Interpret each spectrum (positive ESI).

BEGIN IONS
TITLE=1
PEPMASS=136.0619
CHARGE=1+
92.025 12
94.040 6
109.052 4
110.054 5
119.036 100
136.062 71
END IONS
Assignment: The ion is C5H6N5+. tR 19 s.
Peaks:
136.062: C5H6N5+ (precursor)
119.036: C5H3N4+ loss of NH3
94.040: C4H4N3+ loss of CH2N2
92.025: C4H2N3+ loss of CH4N2

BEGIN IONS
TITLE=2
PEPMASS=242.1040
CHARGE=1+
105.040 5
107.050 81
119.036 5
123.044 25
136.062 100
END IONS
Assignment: Ion C12H12N5O+, likely [M+H]+ of C12H11N5O; structure open. Likely class: Imidazopyrimidines. tR 26 s.
Candidates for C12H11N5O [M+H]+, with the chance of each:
meta-topolin, Oc1cccc(CNc2ncnc3[nH]cnc23)c1: 0.27
Nc1ncnc2c1ncn2Cc1ccccc1O (in silico): 0.03
none of these: 0.70
Peaks:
136.062: C5H6N5+
119.036: C5H3N4+
107.050: C7H7O+

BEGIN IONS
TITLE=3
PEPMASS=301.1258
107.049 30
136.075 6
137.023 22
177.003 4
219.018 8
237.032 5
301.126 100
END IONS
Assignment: No confident match or formula. tR 40 s.

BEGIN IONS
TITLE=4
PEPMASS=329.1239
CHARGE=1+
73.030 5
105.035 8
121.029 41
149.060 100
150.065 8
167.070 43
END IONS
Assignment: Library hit: 1-(4-hydroxyphenyl)-3-[(2R,3R,4S,5S,6R)-3,4,5-trihydroxy-6-(hydroxymethyl)oxan-2-yl]oxypropan-1-one; C15H20O8; [M+H]+; O=C(CCOC1OC(CO)C(O)C(O)C1O)c1ccc(O)cc1. A positional isomer or stereoisomer could give the same spectrum. tR 91 s.
Peaks:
167.070: C9H11O3+
149.060: C9H9O2+
121.029: C7H5O2+

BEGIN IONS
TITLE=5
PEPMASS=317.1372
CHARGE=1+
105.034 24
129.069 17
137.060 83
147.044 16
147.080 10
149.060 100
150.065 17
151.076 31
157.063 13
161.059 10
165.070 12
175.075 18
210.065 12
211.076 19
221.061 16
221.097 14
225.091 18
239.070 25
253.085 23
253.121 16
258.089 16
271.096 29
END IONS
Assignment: Ion C18H21O5+, likely [M+H]+ of C18H20O5; structure open. tR 196 s.
Peaks:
258.089: C15H14O4+•
225.091: C15H13O2+ loss of C3H8O3
221.097: C16H13O+ loss of C2H8O4
221.061: C15H9O2+ loss of C3H12O3
211.076: C14H11O2+
175.075: C11H11O2+
165.070: C13H9+
161.059: C10H9O2+
151.076: C9H11O2+
149.060: C9H9O2+
147.044: C9H7O2+
137.060: C8H9O2+
129.069: C10H9+
105.034: C7H5O+

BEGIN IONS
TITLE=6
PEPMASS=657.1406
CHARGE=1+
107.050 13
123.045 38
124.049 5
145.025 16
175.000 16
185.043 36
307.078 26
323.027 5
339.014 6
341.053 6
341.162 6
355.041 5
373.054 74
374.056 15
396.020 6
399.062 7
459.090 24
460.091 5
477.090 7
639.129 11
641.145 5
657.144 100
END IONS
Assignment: Ion C29H30NaO16+, likely [M+Na]+ of C29H30O16; structure open. Likely class: Tannins. tR 200 s.
Peaks:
657.144: C29H30NaO16+ (precursor)
477.090: C18H21O15+
459.090: C20H20NaO11+
373.054: C16H14NaO9+
185.043: C6H10NaO5+
175.000: C7H4NaO4+
123.045: C7H7O2+
107.050: C7H7O+

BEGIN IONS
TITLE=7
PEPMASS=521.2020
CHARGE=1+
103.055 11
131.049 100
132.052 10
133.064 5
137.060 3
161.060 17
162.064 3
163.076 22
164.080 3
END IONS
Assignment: The ion is C26H33O11+. tR 201 s.
Peaks:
163.076: C10H11O2+
161.060: C10H9O2+
131.049: C9H7O+
103.055: C8H7+

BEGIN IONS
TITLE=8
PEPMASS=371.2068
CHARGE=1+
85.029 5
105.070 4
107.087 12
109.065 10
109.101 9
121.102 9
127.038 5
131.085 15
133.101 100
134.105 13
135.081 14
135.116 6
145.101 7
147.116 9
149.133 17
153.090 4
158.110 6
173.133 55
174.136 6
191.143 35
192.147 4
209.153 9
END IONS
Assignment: Ion C19H31O7+, likely [M+H]+ of C19H30O7; structure open. tR 204 s.
Peaks:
209.153: C13H21O2+
191.143: C13H19O+
173.133: C13H17+
149.133: C11H17+
145.101: C11H13+
135.116: C10H15+
135.081: C9H11O+
133.101: C10H13+
131.085: C10H11+
127.038: C6H7O3+
121.102: C9H13+
109.101: C8H13+
109.065: C7H9O+
107.087: C8H11+
105.070: C8H9+
85.029: C4H5O2+

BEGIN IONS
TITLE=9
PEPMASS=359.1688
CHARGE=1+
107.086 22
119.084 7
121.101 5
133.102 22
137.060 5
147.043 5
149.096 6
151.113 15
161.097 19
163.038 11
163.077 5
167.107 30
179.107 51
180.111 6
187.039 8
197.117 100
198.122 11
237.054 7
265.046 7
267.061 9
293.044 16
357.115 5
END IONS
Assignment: Ion C17H27O8+, likely [M+H]+ of C17H26O8; structure open. tR 210 s.
Peaks:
197.117: C11H17O3+
187.039: C11H7O3+
179.107: C11H15O2+
167.107: C10H15O2+
163.077: C10H11O2+
161.097: C11H13O+
151.113: C10H15O+
149.096: C10H13O+
137.060: C8H9O2+
133.102: C10H13+
121.101: C9H13+
107.086: C8H11+

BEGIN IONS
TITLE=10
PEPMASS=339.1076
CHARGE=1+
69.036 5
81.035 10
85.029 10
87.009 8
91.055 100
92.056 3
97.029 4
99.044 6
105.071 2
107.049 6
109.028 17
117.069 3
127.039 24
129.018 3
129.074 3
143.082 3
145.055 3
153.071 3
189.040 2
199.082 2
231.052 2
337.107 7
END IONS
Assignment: The ion is C16H19O8+. tR 216 s.
Candidates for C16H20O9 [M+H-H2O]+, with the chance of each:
O=C(O)CC(=O)OCC1OC(OCc2ccccc2)C(O)C(O)C1O: 0.30
none of these: 0.70
Peaks:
127.039: C6H7O3+
107.049: C7H7O+
99.044: C5H7O2+
91.055: C7H7+
85.029: C4H5O2+
81.035: C5H5O+

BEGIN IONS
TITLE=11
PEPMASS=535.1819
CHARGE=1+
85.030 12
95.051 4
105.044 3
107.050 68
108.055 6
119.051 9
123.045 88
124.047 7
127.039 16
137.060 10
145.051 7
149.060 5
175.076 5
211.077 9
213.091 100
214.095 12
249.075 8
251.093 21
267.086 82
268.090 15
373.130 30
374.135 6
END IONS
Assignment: The ion is C26H31O12+. tR 227 s.
Peaks:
213.091: C14H13O2+
211.077: C14H11O2+
175.076: C11H11O2+
149.060: C9H9O2+
137.060: C8H9O2+
127.039: C6H7O3+
123.045: C7H7O2+
107.050: C7H7O+

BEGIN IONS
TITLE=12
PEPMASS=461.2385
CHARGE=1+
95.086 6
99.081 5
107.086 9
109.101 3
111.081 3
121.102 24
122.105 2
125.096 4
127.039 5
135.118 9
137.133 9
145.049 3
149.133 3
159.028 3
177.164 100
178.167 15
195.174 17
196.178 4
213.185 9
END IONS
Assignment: The ion is C22H37O10+. tR 253 s.
Peaks:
213.185: C13H25O2+
195.174: C13H23O+
177.164: C13H21+
137.133: C10H17+
135.118: C10H15+
127.039: C6H7O3+
125.096: C8H13O+
121.102: C9H13+
107.086: C8H11+
99.081: C6H11O+
95.086: C7H11+

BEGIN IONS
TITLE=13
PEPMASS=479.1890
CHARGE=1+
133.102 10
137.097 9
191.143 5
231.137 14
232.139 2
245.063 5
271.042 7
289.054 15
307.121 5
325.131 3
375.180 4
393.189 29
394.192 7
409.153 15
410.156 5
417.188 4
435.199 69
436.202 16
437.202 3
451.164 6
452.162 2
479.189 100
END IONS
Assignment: Ion C22H32NaO10+, likely [M+Na]+ of C22H32O10; structure open. tR 260 s.
Candidates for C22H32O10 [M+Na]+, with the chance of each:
CC1=CC(=O)CC(C)(C)C1C=CC(C)OC1OC(COC(=O)CC(=O)O)C(O)C(O)C1O (in silico): 0.19
none of these: 0.81
Peaks:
479.189: C22H32NaO10+ (precursor)
435.199: C21H32NaO8+ loss of CO2
417.188: C21H30NaO7+ loss of CH2O3
393.189: C19H30NaO7+ loss of C3H2O3
375.180: C21H27O6+
289.054: C9H14NaO9+
271.042: C9H12NaO8+
245.063: C8H14NaO7+
231.137: C13H20NaO2+
191.143: C13H19O+
137.097: C9H13O+
133.102: C10H13+

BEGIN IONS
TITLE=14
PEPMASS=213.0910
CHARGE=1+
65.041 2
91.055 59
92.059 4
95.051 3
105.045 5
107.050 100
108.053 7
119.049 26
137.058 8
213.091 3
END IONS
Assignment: The ion is C14H13O2+. tR 266 s.
Peaks:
213.091: C14H13O2+ (precursor)
119.049: C8H7O+ loss of C6H6O
107.050: C7H7O+
91.055: C7H7+

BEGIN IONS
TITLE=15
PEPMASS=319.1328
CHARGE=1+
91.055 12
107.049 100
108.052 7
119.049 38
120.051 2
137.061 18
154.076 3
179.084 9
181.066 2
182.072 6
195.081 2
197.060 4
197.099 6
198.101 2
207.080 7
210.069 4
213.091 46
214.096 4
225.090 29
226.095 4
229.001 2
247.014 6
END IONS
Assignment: The ion is C21H19O3+. tR 266 s.
Peaks:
213.091: C14H13O2+
207.080: C15H11O+
137.061: C8H9O2+
119.049: C8H7O+
107.049: C7H7O+
91.055: C7H7+

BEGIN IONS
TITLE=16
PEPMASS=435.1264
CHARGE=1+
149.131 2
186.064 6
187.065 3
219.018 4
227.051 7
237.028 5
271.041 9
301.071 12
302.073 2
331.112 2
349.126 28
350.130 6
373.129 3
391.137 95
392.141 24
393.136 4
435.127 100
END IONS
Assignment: Ion C19H24NaO10+, likely [M+Na]+ of C19H24O10; structure open. tR 269 s.
Candidates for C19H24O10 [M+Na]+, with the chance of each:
C=CCc1ccc(OC2OC(COC(=O)CC(=O)O)C(O)C(O)C2O)c(OC)c1: 0.34
none of these: 0.66
Peaks:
435.127: C19H24NaO10+ (precursor)
391.137: C18H24NaO8+ loss of CO2
349.126: C16H22NaO7+ loss of C3H2O3
301.071: C16H13O6+

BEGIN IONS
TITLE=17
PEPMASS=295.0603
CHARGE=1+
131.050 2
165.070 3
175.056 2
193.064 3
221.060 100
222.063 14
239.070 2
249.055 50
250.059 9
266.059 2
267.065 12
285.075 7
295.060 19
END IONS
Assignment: The ion is C17H11O5+. tR 270 s.
Peaks:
295.060: C17H11O5+ (precursor)
267.065: C16H11O4+ loss of CO
249.055: C16H9O3+ loss of CH2O2
221.060: C15H9O2+ loss of C2H2O3

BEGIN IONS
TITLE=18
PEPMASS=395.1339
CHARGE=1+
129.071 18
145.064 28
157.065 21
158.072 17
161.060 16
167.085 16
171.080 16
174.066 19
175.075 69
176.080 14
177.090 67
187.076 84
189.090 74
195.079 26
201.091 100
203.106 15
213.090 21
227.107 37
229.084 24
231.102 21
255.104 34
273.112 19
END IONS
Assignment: The ion is C19H23O9+. tR 270 s.
Peaks:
273.112: C16H17O4+
231.102: C14H15O3+
227.107: C15H15O2+
201.091: C13H13O2+
187.076: C12H11O2+
177.090: C11H13O2+
175.075: C11H11O2+
171.080: C12H11O+
167.085: C13H11+
161.060: C10H9O2+
158.072: C11H10O+•
157.065: C11H9O+
145.064: C10H9O+

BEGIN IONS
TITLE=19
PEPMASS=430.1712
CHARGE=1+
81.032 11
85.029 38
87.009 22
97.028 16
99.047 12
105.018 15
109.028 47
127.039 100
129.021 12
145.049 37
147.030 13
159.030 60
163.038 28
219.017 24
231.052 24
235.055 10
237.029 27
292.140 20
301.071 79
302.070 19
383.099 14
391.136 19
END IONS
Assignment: The ion is C19H28NO10+. tR 270 s.
Peaks:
301.071: C16H13O6+
292.140: C12H22NO7+
159.030: C6H7O5+
147.030: C5H7O5+
145.049: C6H9O4+
127.039: C6H7O3+
109.028: C6H5O2+
105.018: C3H5O4+
97.028: C5H5O2+
87.009: C3H3O3+
85.029: C4H5O2+

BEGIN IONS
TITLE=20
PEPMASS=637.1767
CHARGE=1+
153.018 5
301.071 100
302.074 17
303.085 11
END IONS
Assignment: The ion is C29H33O16+. tR 272 s.
Peaks:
301.071: C16H13O6+
153.018: C7H5O4+

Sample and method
Source given for the study: food metagenome
Acquired on: maXis
Method: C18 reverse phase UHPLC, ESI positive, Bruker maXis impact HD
Setting: solid material, frozen
Food category: food_source_plant
Material: Marjoram
Extract: ethanol-water (19:1)
Project: GFOP - Food - Beverage - Data set 1
Tags: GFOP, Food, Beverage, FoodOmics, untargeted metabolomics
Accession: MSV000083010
